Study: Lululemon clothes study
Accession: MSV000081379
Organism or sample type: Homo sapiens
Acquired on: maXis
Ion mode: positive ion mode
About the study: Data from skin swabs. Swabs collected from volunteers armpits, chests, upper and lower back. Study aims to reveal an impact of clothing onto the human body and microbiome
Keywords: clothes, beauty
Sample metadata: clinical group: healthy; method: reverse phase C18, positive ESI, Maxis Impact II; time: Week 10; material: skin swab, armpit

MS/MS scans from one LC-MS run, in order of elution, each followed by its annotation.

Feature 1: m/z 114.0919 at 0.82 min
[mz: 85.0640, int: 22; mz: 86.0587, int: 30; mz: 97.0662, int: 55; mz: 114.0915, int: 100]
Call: C6H12NO+; most likely C6H11NO as [M+H]+. No structure assigned. (p = 0.94).
Peak assignments: 114.0915 = C6H12NO+ (precursor); 97.0662 = C6H9O+ loss of NH3; 86.0587 = C4H8NO+ loss of C2H4; 85.0640 = C5H9O+ loss of CH3N
Chance of each structure for C6H11NO [M+H]+: 0.10 1-[(2S)-2-amino-1-methylcyclopropyl]ethanone, CC(=O)C1(C)CC1N; 0.90 other

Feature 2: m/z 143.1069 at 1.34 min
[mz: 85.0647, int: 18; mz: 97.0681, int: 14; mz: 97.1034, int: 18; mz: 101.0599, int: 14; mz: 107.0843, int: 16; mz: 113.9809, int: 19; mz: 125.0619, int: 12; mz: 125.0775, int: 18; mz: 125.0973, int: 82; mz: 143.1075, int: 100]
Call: C8H15O2+; most likely C8H14O2 as [M+H]+. No structure assigned. (p = 0.97).
Peak assignments: 143.1075 = C8H15O2+ (precursor); 125.0973 = C8H13O+ loss of H2O; 107.0843 = C8H11+ loss of 2 H2O; 101.0599 = C5H9O2+ loss of C3H6; 85.0647 = C5H9O+ loss of C3H6O
Chance of each structure for C8H14O2 [M+H]+: 0.30 gamma-Octanolactone, CCCCC1CCC(=O)O1; 0.13 CCCC1CCCC(=O)O1; 0.07 6,7-dimethyloxepan-2-one, CC1CCCC(=O)OC1C; 0.50 other

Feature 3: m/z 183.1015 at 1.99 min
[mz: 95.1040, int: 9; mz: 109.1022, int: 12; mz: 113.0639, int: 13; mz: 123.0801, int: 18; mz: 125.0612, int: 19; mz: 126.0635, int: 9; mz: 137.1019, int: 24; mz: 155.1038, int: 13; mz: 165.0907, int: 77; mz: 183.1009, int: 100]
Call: C10H15O3+; most likely C10H14O3 as [M+H]+. No structure assigned. (p = 0.95).
Peak assignments: 183.1009 = C10H15O3+ (precursor); 165.0907 = C10H13O2+ loss of H2O; 125.0612 = C7H9O2+ loss of C3H6O; 123.0801 = C8H11O+ loss of C2H4O2; 109.1022 = C8H13+ loss of C2H2O3

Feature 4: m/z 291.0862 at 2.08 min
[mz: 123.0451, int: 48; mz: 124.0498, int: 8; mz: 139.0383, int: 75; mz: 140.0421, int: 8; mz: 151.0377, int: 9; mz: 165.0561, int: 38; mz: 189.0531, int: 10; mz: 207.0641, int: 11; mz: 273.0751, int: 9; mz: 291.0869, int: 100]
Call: [M+H]+ of C15H14O6. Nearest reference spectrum epicatechin, c1(O)cc(O)c2c(c1)OC(c1ccc(O)c(O)c1)C(O)C2; the fit is partial, so an isomer is as likely. The spectrum does not separate it from 3`,4,4`,5,7-Pentahydroxyflavan (Oc1cc(O)c2c(c1)OC(c1ccc(O)c(O)c1)CC2O). Belongs to Phenylpropanoids and polyketides / Flavonoids.
Peak assignments: 291.0869 = C15H15O6+ (precursor); 273.0751 = C15H13O5+ loss of H2O; 207.0641 = C11H11O4+ loss of C4H4O2; 189.0531 = C11H9O3+ loss of C4H6O3; 165.0561 = C9H9O3+ loss of C6H6O3; 151.0377 = C8H7O3+ loss of C7H8O3; 139.0383 = C7H7O3+ loss of C8H8O3; 123.0451 = C7H7O2+ loss of C8H8O4

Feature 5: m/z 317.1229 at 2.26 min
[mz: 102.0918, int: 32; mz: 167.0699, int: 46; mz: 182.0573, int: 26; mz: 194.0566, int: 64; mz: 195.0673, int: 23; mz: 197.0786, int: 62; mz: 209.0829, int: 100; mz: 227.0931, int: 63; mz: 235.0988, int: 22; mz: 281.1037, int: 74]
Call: Ion formula C14H21O8+; adduct and structure open. Possibly formed in the source. (p = 1.00).
Peak assignments: 281.1037 = C14H17O6+ loss of 2 H2O; 235.0988 = C13H15O4+ loss of CH6O4; 227.0931 = C11H15O5+ loss of C3H6O3; 209.0829 = C11H13O4+ loss of C3H8O4; 197.0786 = C10H13O4+ loss of C4H8O4; 195.0673 = C10H11O4+ loss of C4H10O4; 167.0699 = C9H11O3+ loss of C5H10O5

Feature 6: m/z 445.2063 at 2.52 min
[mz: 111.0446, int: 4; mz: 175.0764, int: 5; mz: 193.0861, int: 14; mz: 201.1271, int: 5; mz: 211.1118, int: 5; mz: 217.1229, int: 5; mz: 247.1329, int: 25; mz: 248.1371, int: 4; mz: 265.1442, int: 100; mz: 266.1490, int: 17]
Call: Level 3: C21H32O10 | [M+H]+ | O1C(CO)C(O)C(O)C(O)C1OC1CC2(C)COC(C)(C1)C2(O)C=CC(C)=CC(=O)O or isomer. (Lipids and lipid-like molecules > Prenol lipids).
Peak assignments: 265.1442 = C15H21O4+ loss of C6H12O6; 247.1329 = C15H19O3+ loss of C6H14O7; 217.1229 = C14H17O2+; 211.1118 = C15H15O+; 201.1271 = C14H17O+; 193.0861 = C11H13O3+; 175.0764 = C11H11O2+; 111.0446 = C6H7O2+

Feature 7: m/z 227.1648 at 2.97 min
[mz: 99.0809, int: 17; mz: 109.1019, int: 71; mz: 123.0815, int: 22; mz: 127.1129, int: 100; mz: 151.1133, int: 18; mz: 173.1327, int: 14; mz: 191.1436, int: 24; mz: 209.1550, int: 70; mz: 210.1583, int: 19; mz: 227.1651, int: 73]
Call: Ion formula C13H23O3+; adduct and structure open. (p = 1.00).
Peak assignments: 227.1651 = C13H23O3+ (precursor); 209.1550 = C13H21O2+ loss of H2O; 191.1436 = C13H19O+ loss of 2 H2O; 173.1327 = C13H17+ loss of 3 H2O; 151.1133 = C10H15O+ loss of C3H8O2; 127.1129 = C8H15O+ loss of C5H8O2; 123.0815 = C8H11O+ loss of C5H12O2; 109.1019 = C8H13+ loss of C5H10O3; 99.0809 = C6H11O+ loss of C7H12O2

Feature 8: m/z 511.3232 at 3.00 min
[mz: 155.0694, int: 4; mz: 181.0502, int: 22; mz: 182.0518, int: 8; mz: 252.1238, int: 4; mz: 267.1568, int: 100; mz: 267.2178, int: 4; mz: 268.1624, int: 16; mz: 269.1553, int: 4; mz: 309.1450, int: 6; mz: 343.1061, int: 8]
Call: Ion formula C26H48NaO8+; adduct and structure open. (p = 0.98).
Peak assignments: 181.0502 = C9H9O4+
